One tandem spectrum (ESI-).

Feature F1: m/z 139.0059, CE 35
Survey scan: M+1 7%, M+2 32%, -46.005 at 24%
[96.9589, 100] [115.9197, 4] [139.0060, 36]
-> The ion is best explained as C4H8FS2-. Observed at 148 s.
Annotated peaks: 139.0060 = C4H8FS2- precursor | 96.9589 = CH2FS2- loss of C3H6

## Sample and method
Acquired on: Q Exactive
Preparation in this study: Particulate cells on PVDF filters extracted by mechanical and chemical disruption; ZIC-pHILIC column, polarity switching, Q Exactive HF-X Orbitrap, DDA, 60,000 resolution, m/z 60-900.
Treatment: 13C7,15N-labelled homarine
Setting: Puget Sound seawater, 8 m depth, summer
Dose: 90 nM
Material: marine particulate matter on filter
Time: 0 hours
Latitude and longitude as deposited: 48.15 N, 123.01 W
Method: HILIC negative mode DDA
Dataset: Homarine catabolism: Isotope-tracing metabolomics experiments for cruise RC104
